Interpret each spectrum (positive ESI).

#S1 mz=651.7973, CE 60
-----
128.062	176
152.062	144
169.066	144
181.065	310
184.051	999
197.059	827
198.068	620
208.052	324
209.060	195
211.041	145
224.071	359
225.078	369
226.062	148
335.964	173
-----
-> Level 3: C15H12I3NO4 | [M+H]+ | liothyronine or isomer | NC(Cc1cc(I)c(Oc2ccc(O)c(I)c2)c(I)c1)C(=O)O. Compound class: Organic acids and derivatives / Carboxylic acids and derivatives. tR 8.1 min.

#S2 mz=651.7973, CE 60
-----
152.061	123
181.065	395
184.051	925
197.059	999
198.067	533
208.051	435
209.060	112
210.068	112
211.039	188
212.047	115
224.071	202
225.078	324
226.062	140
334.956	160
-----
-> [M+H]+ of C15H12I3NO4. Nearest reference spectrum liothyronine, NC(Cc1cc(I)c(Oc2ccc(O)c(I)c2)c(I)c1)C(=O)O; the fit is partial, so an isomer is as likely. (Carboxylic acids and derivatives). tR 8.1 min.

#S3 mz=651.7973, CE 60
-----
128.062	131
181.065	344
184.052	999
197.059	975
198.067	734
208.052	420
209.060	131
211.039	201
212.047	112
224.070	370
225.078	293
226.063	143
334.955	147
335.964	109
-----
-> Level 3: C15H12I3NO4 | [M+H]+ | liothyronine or isomer | NC(Cc1cc(I)c(Oc2ccc(O)c(I)c2)c(I)c1)C(=O)O. Belongs to Organic acids and derivatives / Carboxylic acids and derivatives. tR 8.1 min.

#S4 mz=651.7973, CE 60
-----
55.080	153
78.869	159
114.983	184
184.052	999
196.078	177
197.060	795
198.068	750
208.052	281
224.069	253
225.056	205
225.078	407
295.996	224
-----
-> C15H12I3NO4, [M+H]+: liothyronine or an isomer (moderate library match). NC(Cc1cc(I)c(Oc2ccc(O)c(I)c2)c(I)c1)C(=O)O. (Carboxylic acids and derivatives). tR 8.1 min.

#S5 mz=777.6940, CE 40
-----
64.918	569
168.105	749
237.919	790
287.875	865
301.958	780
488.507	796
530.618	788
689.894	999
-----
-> No confident match or formula. tR 8.2 min.

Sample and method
MS platform: Thermo Q Exactive Orbitrap
Study design: Synthetic standards of thyroid hormones T3 and T4 were analysed by targeted MS2 (PRM) to obtain reference spectra for compound identification in biological matrices. No biological treatment was applied.
Run type: standard
Dose: 2nM
Material: 3,5,3',5'-L-tetraiodothyronine (T4)
This injection: standard: 2nM 3,5,3’5’-L-tetraiodothyronine; chromatography: Reversed phase; Merck Supelco Ascentis Express C18 (150 x 2.1mm,2.7um)
Data set: Spectral information for 3,5,3’-L-triiodothyronine (T3) and 3,5,3’5’-L-tetraiodothyronine (T4) from synthetic standards
